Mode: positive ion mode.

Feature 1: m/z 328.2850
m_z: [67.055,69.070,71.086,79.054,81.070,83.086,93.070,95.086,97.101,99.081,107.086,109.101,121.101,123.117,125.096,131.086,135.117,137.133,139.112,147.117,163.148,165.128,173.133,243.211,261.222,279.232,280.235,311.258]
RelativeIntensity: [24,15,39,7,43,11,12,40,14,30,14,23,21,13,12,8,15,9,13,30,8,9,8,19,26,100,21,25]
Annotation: Ion formula C19H38NO3+; adduct and structure open. Retention 6.4 min.
Peaks: m/z 311.258 C19H35O3+ (NH3 lost); m/z 279.232 C18H31O2+ (CH7NO lost); m/z 261.222 C18H29O+ (CH9NO2 lost); m/z 243.211 C18H27+ (CH11NO3 lost); m/z 173.133 C13H17+; m/z 165.128 C11H17O+; m/z 163.148 C12H19+; m/z 147.117 C11H15+; m/z 139.112 C9H15O+; m/z 137.133 C10H17+; m/z 135.117 C10H15+; m/z 131.086 C10H11+; m/z 125.096 C8H13O+; m/z 123.117 C9H15+; m/z 109.101 C8H13+; m/z 107.086 C8H11+; m/z 99.081 C6H11O+; m/z 97.101 C7H13+; m/z 95.086 C7H11+; m/z 93.070 C7H9+; m/z 83.086 C6H11+; m/z 81.070 C6H9+; m/z 79.054 C6H7+; m/z 71.086 C5H11+; m/z 69.070 C5H9+; m/z 67.055 C5H7+

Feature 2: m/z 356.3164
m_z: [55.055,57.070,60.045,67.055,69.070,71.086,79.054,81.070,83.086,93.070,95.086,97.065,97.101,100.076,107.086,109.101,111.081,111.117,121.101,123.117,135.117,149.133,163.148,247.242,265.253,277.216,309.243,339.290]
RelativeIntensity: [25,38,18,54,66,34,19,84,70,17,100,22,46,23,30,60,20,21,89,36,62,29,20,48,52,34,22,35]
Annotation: Ion formula C21H42NO3+; adduct and structure open. Retention 6.5 min.
Peaks: m/z 339.290 C21H39O3+ (NH3 lost); m/z 265.253 C18H33O+ (C3H9NO2 lost); m/z 247.242 C18H31+; m/z 163.148 C12H19+; m/z 149.133 C11H17+; m/z 135.117 C10H15+; m/z 123.117 C9H15+; m/z 111.117 C8H15+; m/z 111.081 C7H11O+; m/z 109.101 C8H13+; m/z 107.086 C8H11+; m/z 97.101 C7H13+; m/z 97.065 C6H9O+; m/z 95.086 C7H11+; m/z 93.070 C7H9+; m/z 83.086 C6H11+; m/z 81.070 C6H9+; m/z 79.054 C6H7+; m/z 71.086 C5H11+; m/z 69.070 C5H9+; m/z 67.055 C5H7+; m/z 57.070 C4H9+; m/z 55.055 C4H7+

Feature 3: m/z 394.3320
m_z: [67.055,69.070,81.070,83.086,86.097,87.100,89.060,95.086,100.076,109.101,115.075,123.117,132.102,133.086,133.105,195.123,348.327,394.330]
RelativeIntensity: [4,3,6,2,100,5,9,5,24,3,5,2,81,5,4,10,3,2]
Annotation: C24H43NO3, seen as [M+H]+: FA 18:2 amide of leucine. Compound class: N-acyl amide. Retention 6.5 min.
Peaks: m/z 394.330 C24H44NO3+ (precursor); m/z 348.327 C23H42NO+ (CH2O2 lost); m/z 132.102 C6H14NO2+; m/z 123.117 C9H15+; m/z 109.101 C8H13+; m/z 95.086 C7H11+; m/z 86.097 C5H12N+; m/z 83.086 C6H11+; m/z 81.070 C6H9+; m/z 69.070 C5H9+; m/z 67.055 C5H7+

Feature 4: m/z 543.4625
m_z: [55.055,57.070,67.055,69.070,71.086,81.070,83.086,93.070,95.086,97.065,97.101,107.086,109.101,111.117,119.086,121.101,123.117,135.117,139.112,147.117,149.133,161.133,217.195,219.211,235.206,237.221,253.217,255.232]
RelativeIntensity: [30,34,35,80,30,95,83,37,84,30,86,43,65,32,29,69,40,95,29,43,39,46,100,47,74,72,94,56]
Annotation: Best formula C32H62O6 as [M+H]+; not identified further. Retention 6.5 min.
Peaks: m/z 255.232 C16H31O2+; m/z 253.217 C16H29O2+; m/z 237.221 C16H29O+; m/z 235.206 C16H27O+; m/z 219.211 C16H27+; m/z 217.195 C16H25+; m/z 161.133 C12H17+; m/z 149.133 C11H17+; m/z 147.117 C11H15+; m/z 139.112 C9H15O+; m/z 135.117 C10H15+; m/z 123.117 C9H15+; m/z 119.086 C9H11+; m/z 111.117 C8H15+; m/z 109.101 C8H13+; m/z 107.086 C8H11+; m/z 97.101 C7H13+; m/z 97.065 C6H9O+; m/z 95.086 C7H11+; m/z 93.070 C7H9+; m/z 83.086 C6H11+; m/z 81.070 C6H9+; m/z 71.086 C5H11+; m/z 69.070 C5H9+; m/z 67.055 C5H7+; m/z 57.070 C4H9+; m/z 55.055 C4H7+

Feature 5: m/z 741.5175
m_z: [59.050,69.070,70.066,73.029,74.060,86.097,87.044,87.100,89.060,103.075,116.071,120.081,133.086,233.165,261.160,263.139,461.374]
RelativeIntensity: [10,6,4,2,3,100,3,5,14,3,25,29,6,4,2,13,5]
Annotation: Ion C42H69N4O7+, likely [M+H]+ of C42H68N4O7; structure open. Retention 6.5 min.
Peaks: m/z 461.374 C28H49N2O3+; m/z 263.139 C14H19N2O3+; m/z 233.165 C14H21N2O+; m/z 120.081 C8H10N+; m/z 116.071 C5H10NO2+; m/z 86.097 C5H12N+; m/z 69.070 C5H9+; m/z 59.050 C3H7O+

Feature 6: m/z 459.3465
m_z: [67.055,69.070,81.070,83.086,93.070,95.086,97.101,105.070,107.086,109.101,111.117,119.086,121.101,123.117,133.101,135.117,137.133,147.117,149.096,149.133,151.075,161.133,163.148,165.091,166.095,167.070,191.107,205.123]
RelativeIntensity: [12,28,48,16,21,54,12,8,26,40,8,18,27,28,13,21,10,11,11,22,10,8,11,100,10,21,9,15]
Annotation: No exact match. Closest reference: Ergosterol peroxide, CC(C)C(C)C=CC(C)C1CCC2C1(C)CCC1C23C=CC2(CC(O)CCC12C)OO3 ([M+H]+ 429.3363), shifted by +30.0106 (+CH2O). (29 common, 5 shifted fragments) That gives C29H46O4 ([M+H]+). The formula is firmer than the structure. Retention 6.6 min.
Peaks: m/z 205.123 C13H17O2+; m/z 191.107 C12H15O2+; m/z 165.091 C10H13O2+; m/z 163.148 C12H19+; m/z 161.133 C12H17+; m/z 151.075 C9H11O2+; m/z 149.133 C11H17+; m/z 149.096 C10H13O+; m/z 147.117 C11H15+; m/z 137.133 C10H17+; m/z 135.117 C10H15+; m/z 133.101 C10H13+; m/z 123.117 C9H15+; m/z 119.086 C9H11+; m/z 109.101 C8H13+; m/z 107.086 C8H11+; m/z 105.070 C8H9+; m/z 97.101 C7H13+; m/z 95.086 C7H11+; m/z 93.070 C7H9+; m/z 83.086 C6H11+; m/z 81.070 C6H9+; m/z 69.070 C5H9+; m/z 67.055 C5H7+

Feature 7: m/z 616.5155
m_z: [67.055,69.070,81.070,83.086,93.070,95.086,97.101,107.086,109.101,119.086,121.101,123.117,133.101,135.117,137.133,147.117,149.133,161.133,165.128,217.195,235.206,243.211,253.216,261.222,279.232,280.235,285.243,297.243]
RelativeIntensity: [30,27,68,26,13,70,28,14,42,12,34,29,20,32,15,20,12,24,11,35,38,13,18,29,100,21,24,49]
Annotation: Ion formula C35H70NO7+; adduct and structure open. Likely class: Fatty Acyls. Retention 6.6 min.
Peaks: m/z 297.243 C18H33O3+; m/z 285.243 C17H33O3+; m/z 279.232 C18H31O2+; m/z 261.222 C18H29O+; m/z 253.216 C16H29O2+; m/z 243.211 C18H27+; m/z 235.206 C16H27O+; m/z 217.195 C16H25+; m/z 165.128 C11H17O+; m/z 161.133 C12H17+; m/z 149.133 C11H17+; m/z 147.117 C11H15+; m/z 137.133 C10H17+; m/z 135.117 C10H15+; m/z 133.101 C10H13+; m/z 123.117 C9H15+; m/z 119.086 C9H11+; m/z 109.101 C8H13+; m/z 107.086 C8H11+; m/z 97.101 C7H13+; m/z 95.086 C7H11+; m/z 93.070 C7H9+; m/z 83.086 C6H11+; m/z 81.070 C6H9+; m/z 69.070 C5H9+; m/z 67.055 C5H7+

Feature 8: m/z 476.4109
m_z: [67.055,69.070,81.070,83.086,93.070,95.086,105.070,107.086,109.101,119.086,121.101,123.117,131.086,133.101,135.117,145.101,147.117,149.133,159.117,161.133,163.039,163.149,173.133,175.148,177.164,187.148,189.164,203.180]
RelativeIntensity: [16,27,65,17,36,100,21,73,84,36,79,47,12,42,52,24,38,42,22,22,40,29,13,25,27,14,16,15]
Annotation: Ion C30H54NO3+, likely [M+NH4]+ of C30H50O3; structure open. Likely class: Prenol lipids. Retention 6.6 min.
Peaks: m/z 203.180 C15H23+; m/z 189.164 C14H21+; m/z 187.148 C14H19+; m/z 177.164 C13H21+; m/z 175.148 C13H19+; m/z 173.133 C13H17+; m/z 163.149 C12H19+; m/z 163.039 C9H7O3+; m/z 161.133 C12H17+; m/z 159.117 C12H15+; m/z 149.133 C11H17+; m/z 147.117 C11H15+; m/z 145.101 C11H13+; m/z 135.117 C10H15+; m/z 133.101 C10H13+; m/z 131.086 C10H11+; m/z 123.117 C9H15+; m/z 119.086 C9H11+; m/z 109.101 C8H13+; m/z 107.086 C8H11+; m/z 105.070 C8H9+; m/z 95.086 C7H11+; m/z 93.070 C7H9+; m/z 83.086 C6H11+; m/z 81.070 C6H9+; m/z 69.070 C5H9+; m/z 67.055 C5H7+

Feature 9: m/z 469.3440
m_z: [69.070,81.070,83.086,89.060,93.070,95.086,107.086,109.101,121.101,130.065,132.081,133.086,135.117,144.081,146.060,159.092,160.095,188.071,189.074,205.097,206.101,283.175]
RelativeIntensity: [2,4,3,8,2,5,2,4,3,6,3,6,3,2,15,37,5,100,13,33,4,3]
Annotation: Ion C29H45N2O3+, likely [M+H]+ of C29H44N2O3; structure open. Likely class: Carboxylic acids and derivatives. Retention 6.6 min.
Peaks: m/z 205.097 C11H13N2O2+; m/z 188.071 C11H10NO2+; m/z 159.092 C10H11N2+; m/z 146.060 C9H8NO+; m/z 130.065 C9H8N+; m/z 95.086 C7H11+

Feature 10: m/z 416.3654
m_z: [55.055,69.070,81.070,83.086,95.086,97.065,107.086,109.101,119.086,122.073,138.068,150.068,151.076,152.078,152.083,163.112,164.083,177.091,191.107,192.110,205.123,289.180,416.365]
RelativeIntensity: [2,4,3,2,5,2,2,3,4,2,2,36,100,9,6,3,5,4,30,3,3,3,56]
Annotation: No annotation. Retention 6.6 min.

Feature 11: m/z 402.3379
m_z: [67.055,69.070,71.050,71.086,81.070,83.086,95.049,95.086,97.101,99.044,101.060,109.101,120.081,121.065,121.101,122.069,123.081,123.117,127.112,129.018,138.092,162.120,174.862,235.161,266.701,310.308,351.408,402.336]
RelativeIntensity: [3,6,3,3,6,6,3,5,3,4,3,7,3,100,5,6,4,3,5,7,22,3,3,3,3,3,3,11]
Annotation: Ion C26H44NO2+, likely [M+H]+ of C26H43NO2; structure open. Likely class: Phenols. Retention 6.7 min.
Peaks: m/z 402.336 C26H44NO2+ (precursor); m/z 138.092 C8H12NO+; m/z 127.112 C8H15O+; m/z 121.065 C8H9O+; m/z 109.101 C8H13+; m/z 95.086 C7H11+; m/z 83.086 C6H11+; m/z 81.070 C6H9+; m/z 69.070 C5H9+

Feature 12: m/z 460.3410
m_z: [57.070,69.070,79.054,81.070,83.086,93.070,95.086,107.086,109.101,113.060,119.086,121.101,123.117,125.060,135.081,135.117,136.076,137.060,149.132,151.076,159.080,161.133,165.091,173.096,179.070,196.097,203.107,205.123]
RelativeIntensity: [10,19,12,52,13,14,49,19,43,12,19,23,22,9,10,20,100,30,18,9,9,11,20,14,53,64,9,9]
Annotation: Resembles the [M+H]+ spectrum of FA 18:1 amide of tyrosine (m/z 446.3265); the precursor differs by +CH2. (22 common, 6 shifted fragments) Likely C28H45NO4, observed as [M+H]+. The link is tentative. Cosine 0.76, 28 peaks. Retention 6.7 min.
Peaks: m/z 205.123 C13H17O2+; m/z 196.097 C10H14NO3+; m/z 179.070 C10H11O3+; m/z 165.091 C10H13O2+; m/z 151.076 C9H11O2+; m/z 149.132 C11H17+; m/z 137.060 C8H9O2+; m/z 136.076 C8H10NO+; m/z 135.117 C10H15+; m/z 123.117 C9H15+; m/z 119.086 C9H11+; m/z 109.101 C8H13+; m/z 107.086 C8H11+; m/z 95.086 C7H11+; m/z 93.070 C7H9+; m/z 83.086 C6H11+; m/z 81.070 C6H9+; m/z 69.070 C5H9+; m/z 57.070 C4H9+

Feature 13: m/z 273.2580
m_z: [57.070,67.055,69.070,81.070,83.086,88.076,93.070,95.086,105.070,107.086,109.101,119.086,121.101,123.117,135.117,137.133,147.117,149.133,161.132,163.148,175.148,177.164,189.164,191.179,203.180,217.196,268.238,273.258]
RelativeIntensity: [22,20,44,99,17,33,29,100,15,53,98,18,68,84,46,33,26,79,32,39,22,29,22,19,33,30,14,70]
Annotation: Ion formula C20H33+; adduct and structure open. Retention 6.7 min.
Peaks: m/z 273.258 C20H33+ (precursor); m/z 217.196 C16H25+ (C4H8 lost); m/z 203.180 C15H23+ (C5H10 lost); m/z 191.179 C14H23+ (C6H10 lost); m/z 189.164 C14H21+ (C6H12 lost); m/z 177.164 C13H21+ (C7H12 lost); m/z 175.148 C13H19+ (C7H14 lost); m/z 163.148 C12H19+; m/z 161.132 C12H17+; m/z 149.133 C11H17+; m/z 147.117 C11H15+; m/z 137.133 C10H17+; m/z 135.117 C10H15+; m/z 123.117 C9H15+; m/z 119.086 C9H11+; m/z 109.101 C8H13+; m/z 107.086 C8H11+; m/z 105.070 C8H9+; m/z 95.086 C7H11+; m/z 93.070 C7H9+; m/z 83.086 C6H11+; m/z 81.070 C6H9+; m/z 69.070 C5H9+; m/z 67.055 C5H7+; m/z 57.070 C4H9+

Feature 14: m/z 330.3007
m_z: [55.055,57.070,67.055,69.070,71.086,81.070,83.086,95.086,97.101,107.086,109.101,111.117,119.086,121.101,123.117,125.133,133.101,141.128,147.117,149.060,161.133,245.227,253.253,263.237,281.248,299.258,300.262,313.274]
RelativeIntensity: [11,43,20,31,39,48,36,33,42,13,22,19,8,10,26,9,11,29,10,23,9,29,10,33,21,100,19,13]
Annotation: Ion formula C19H40NO3+; adduct and structure open. Retention 6.7 min.
Peaks: m/z 313.274 C19H37O3+ (NH3 lost); m/z 299.258 C18H35O3+ (CH5N lost); m/z 281.248 C18H33O2+ (CH7NO lost); m/z 263.237 C18H31O+ (CH9NO2 lost); m/z 253.253 C17H33O+ (C2H7NO2 lost); m/z 245.227 C18H29+ (CH11NO3 lost); m/z 161.133 C12H17+; m/z 147.117 C11H15+; m/z 141.128 C9H17O+; m/z 133.101 C10H13+; m/z 125.133 C9H17+; m/z 123.117 C9H15+; m/z 119.086 C9H11+; m/z 111.117 C8H15+; m/z 109.101 C8H13+; m/z 107.086 C8H11+; m/z 97.101 C7H13+; m/z 95.086 C7H11+; m/z 83.086 C6H11+; m/z 81.070 C6H9+; m/z 71.086 C5H11+; m/z 69.070 C5H9+; m/z 67.055 C5H7+; m/z 57.070 C4H9+; m/z 55.055 C4H7+

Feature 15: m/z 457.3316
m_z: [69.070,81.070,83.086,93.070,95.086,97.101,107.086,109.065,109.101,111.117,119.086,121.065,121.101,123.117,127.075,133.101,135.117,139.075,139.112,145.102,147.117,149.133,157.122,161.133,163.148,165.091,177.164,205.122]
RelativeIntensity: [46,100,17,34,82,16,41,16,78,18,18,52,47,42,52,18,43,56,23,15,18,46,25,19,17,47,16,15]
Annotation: Ion formula C29H45O4+; adduct and structure open. Retention 6.8 min.
Peaks: m/z 205.122 C13H17O2+; m/z 177.164 C13H21+; m/z 165.091 C10H13O2+; m/z 163.148 C12H19+; m/z 161.133 C12H17+; m/z 157.122 C9H17O2+; m/z 149.133 C11H17+; m/z 147.117 C11H15+; m/z 145.102 C11H13+; m/z 139.112 C9H15O+; m/z 139.075 C8H11O2+; m/z 135.117 C10H15+; m/z 133.101 C10H13+; m/z 127.075 C7H11O2+; m/z 123.117 C9H15+; m/z 121.065 C8H9O+; m/z 119.086 C9H11+; m/z 111.117 C8H15+; m/z 109.101 C8H13+; m/z 109.065 C7H9O+; m/z 107.086 C8H11+; m/z 97.101 C7H13+; m/z 95.086 C7H11+; m/z 93.070 C7H9+; m/z 83.086 C6H11+; m/z 81.070 C6H9+; m/z 69.070 C5H9+

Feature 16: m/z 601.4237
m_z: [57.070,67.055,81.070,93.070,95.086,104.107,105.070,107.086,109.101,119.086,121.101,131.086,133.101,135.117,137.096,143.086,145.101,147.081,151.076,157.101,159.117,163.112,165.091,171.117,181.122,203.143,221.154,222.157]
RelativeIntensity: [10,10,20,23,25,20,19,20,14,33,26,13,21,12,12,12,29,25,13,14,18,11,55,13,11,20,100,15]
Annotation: Ion formula C40H57O4+; adduct and structure open. Likely class: Prenol lipids. Retention 6.9 min.
Peaks: m/z 221.154 C14H21O2+; m/z 203.143 C14H19O+; m/z 181.122 C11H17O2+; m/z 171.117 C13H15+; m/z 165.091 C10H13O2+; m/z 163.112 C11H15O+; m/z 159.117 C12H15+; m/z 157.101 C12H13+; m/z 151.076 C9H11O2+; m/z 147.081 C10H11O+; m/z 145.101 C11H13+; m/z 143.086 C11H11+; m/z 137.096 C9H13O+; m/z 135.117 C10H15+; m/z 133.101 C10H13+; m/z 131.086 C10H11+; m/z 119.086 C9H11+; m/z 109.101 C8H13+; m/z 107.086 C8H11+; m/z 105.070 C8H9+; m/z 95.086 C7H11+; m/z 93.070 C7H9+; m/z 81.070 C6H9+; m/z 67.055 C5H7+; m/z 57.070 C4H9+

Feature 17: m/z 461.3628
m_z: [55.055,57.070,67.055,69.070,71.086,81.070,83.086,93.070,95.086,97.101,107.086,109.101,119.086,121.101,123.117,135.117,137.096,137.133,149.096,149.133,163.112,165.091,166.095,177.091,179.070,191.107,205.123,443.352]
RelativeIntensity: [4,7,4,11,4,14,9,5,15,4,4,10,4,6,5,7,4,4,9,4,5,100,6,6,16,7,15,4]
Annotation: Ion formula C29H49O4+; adduct and structure open. Likely class: Prenol lipids. Retention 6.9 min.
Peaks: m/z 205.123 C13H17O2+; m/z 191.107 C12H15O2+; m/z 179.070 C10H11O3+; m/z 177.091 C11H13O2+; m/z 165.091 C10H13O2+; m/z 163.112 C11H15O+; m/z 149.133 C11H17+; m/z 149.096 C10H13O+; m/z 137.133 C10H17+; m/z 135.117 C10H15+; m/z 123.117 C9H15+; m/z 109.101 C8H13+; m/z 107.086 C8H11+; m/z 97.101 C7H13+; m/z 95.086 C7H11+; m/z 93.070 C7H9+; m/z 83.086 C6H11+; m/z 81.070 C6H9+; m/z 71.086 C5H11+; m/z 69.070 C5H9+; m/z 57.070 C4H9+

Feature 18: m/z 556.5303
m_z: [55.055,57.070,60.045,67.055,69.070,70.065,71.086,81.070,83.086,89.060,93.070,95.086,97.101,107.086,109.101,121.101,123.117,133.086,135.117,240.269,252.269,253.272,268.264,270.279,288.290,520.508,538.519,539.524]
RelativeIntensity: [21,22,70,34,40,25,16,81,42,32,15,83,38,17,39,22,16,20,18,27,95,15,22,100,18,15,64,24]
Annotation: Ion C34H70NO4+, likely [M+H]+ of C34H69NO4; structure open. Likely class: Sphingolipids. Retention 6.9 min.
Peaks: m/z 538.519 C34H68NO3+ (H2O lost); m/z 520.508 C34H66NO2+ (2 H2O lost); m/z 288.290 C17H38NO2+; m/z 270.279 C17H36NO+; m/z 268.264 C17H34NO+; m/z 252.269 C17H34N+; m/z 240.269 C16H34N+; m/z 135.117 C10H15+; m/z 123.117 C9H15+; m/z 109.101 C8H13+; m/z 107.086 C8H11+; m/z 97.101 C7H13+; m/z 95.086 C7H11+; m/z 93.070 C7H9+; m/z 83.086 C6H11+; m/z 81.070 C6H9+; m/z 71.086 C5H11+; m/z 70.065 C4H8N+; m/z 69.070 C5H9+; m/z 67.055 C5H7+; m/z 60.045 C2H6NO+; m/z 57.070 C4H9+; m/z 55.055 C4H7+

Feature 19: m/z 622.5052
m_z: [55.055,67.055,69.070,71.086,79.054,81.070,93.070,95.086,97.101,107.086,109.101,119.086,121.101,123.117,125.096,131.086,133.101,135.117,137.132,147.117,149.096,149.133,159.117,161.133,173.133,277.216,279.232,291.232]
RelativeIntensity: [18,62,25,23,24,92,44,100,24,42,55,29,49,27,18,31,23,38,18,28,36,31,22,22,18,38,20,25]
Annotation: Tentative composition C37H68NO6+. Retention 6.9 min.
Chance of each structure for C37H64O6 [M+NH4]+: CCCCCC1OC1CC=CCCCCCCCC(=O)OCOC(=O)CCCCCCCC=CCC1OC1CCCCC: 10%; CCCCCCCCCCC(O)C1CCC(C2CCC(C3CCC(CCCCCCCCCC4=CC(C)OC4=O)O3)O2)O1: 4%; Chamuvarinin, CCCCCCC1CCCC(C2CCC(C3CCC(C(O)CCCCCCCCCCCCC4=CC(C)OC4=O)O3)O2)O1: 4%; CCCCCCCCCCC(O)C1CCC(C2CCC(C(O)CCCCCCCCCC=CCC3=CC(C)OC3=O)O2)O1: 4%; CCCCCCCCCCCCC(O)C1CCC(C2CCC(CC=CCCCCCCC(O)CC3=CC(C)OC3=O)O2)O1: 3%; other: 75%
Peaks: m/z 291.232 C19H31O2+; m/z 279.232 C18H31O2+; m/z 277.216 C18H29O2+; m/z 173.133 C13H17+; m/z 161.133 C12H17+; m/z 159.117 C12H15+; m/z 149.133 C11H17+; m/z 149.096 C10H13O+; m/z 147.117 C11H15+; m/z 137.132 C10H17+; m/z 135.117 C10H15+; m/z 133.101 C10H13+; m/z 131.086 C10H11+; m/z 125.096 C8H13O+; m/z 123.117 C9H15+; m/z 119.086 C9H11+; m/z 109.101 C8H13+; m/z 107.086 C8H11+; m/z 97.101 C7H13+; m/z 95.086 C7H11+; m/z 93.070 C7H9+; m/z 81.070 C6H9+; m/z 79.054 C6H7+; m/z 71.086 C5H11+; m/z 69.070 C5H9+; m/z 67.055 C5H7+; m/z 55.055 C4H7+

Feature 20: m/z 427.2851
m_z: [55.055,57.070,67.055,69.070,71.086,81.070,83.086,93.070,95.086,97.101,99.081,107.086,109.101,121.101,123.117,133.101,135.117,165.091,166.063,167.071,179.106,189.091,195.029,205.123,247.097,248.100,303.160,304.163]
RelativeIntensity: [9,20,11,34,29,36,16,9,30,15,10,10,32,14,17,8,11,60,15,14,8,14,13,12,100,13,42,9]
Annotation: Level 4: C27H39O4+. Retention 6.9 min.
Peaks: m/z 303.160 C18H23O4+; m/z 247.097 C14H15O4+; m/z 205.123 C13H17O2+; m/z 189.091 C12H13O2+; m/z 179.106 C11H15O2+; m/z 167.071 C9H11O3+; m/z 166.063 C9H10O3+•; m/z 165.091 C10H13O2+; m/z 135.117 C10H15+; m/z 133.101 C10H13+; m/z 123.117 C9H15+; m/z 109.101 C8H13+; m/z 107.086 C8H11+; m/z 99.081 C6H11O+; m/z 97.101 C7H13+; m/z 95.086 C7H11+; m/z 93.070 C7H9+; m/z 83.086 C6H11+; m/z 81.070 C6H9+; m/z 71.086 C5H11+; m/z 69.070 C5H9+; m/z 67.055 C5H7+; m/z 57.070 C4H9+; m/z 55.055 C4H7+

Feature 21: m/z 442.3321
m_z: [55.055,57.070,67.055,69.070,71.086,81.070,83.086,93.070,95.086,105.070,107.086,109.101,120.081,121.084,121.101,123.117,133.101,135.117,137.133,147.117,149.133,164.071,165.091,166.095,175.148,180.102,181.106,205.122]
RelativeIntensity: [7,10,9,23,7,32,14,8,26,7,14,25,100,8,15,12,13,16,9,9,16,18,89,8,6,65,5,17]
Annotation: Ion C28H44NO3+, likely [M+H]+ of C28H43NO3; structure open. Likely class: Carboxylic acids and derivatives. Retention 6.9 min.
Peaks: m/z 205.122 C13H17O2+; m/z 180.102 C10H14NO2+; m/z 175.148 C13H19+; m/z 165.091 C10H13O2+; m/z 164.071 C9H10NO2+; m/z 149.133 C11H17+; m/z 147.117 C11H15+; m/z 137.133 C10H17+; m/z 135.117 C10H15+; m/z 133.101 C10H13+; m/z 123.117 C9H15+; m/z 120.081 C8H10N+; m/z 109.101 C8H13+; m/z 107.086 C8H11+; m/z 105.070 C8H9+; m/z 95.086 C7H11+; m/z 93.070 C7H9+; m/z 83.086 C6H11+; m/z 81.070 C6H9+; m/z 71.086 C5H11+; m/z 69.070 C5H9+; m/z 67.055 C5H7+; m/z 57.070 C4H9+; m/z 55.055 C4H7+

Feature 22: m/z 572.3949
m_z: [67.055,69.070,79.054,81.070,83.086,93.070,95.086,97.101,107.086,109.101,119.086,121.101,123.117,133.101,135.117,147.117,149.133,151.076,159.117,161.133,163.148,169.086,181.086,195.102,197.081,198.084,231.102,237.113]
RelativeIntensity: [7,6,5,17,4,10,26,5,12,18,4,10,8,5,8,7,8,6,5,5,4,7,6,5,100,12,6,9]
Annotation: Tentative composition C34H54NO6+. Retention 7.0 min.
Peaks: m/z 237.113 C13H17O4+; m/z 231.102 C14H15O3+; m/z 197.081 C10H13O4+; m/z 195.102 C11H15O3+; m/z 181.086 C10H13O3+; m/z 169.086 C9H13O3+; m/z 161.133 C12H17+; m/z 159.117 C12H15+; m/z 151.076 C9H11O2+; m/z 149.133 C11H17+; m/z 147.117 C11H15+; m/z 135.117 C10H15+; m/z 133.101 C10H13+; m/z 123.117 C9H15+; m/z 119.086 C9H11+; m/z 109.101 C8H13+; m/z 107.086 C8H11+; m/z 97.101 C7H13+; m/z 95.086 C7H11+; m/z 93.070 C7H9+; m/z 83.086 C6H11+; m/z 81.070 C6H9+; m/z 79.054 C6H7+; m/z 69.070 C5H9+; m/z 67.055 C5H7+

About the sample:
Sample origin: Mus musculus
Instrument: Q Exactive
Run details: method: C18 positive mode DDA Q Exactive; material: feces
Project: Maternal Infant Mouse Antibiotics
Accession: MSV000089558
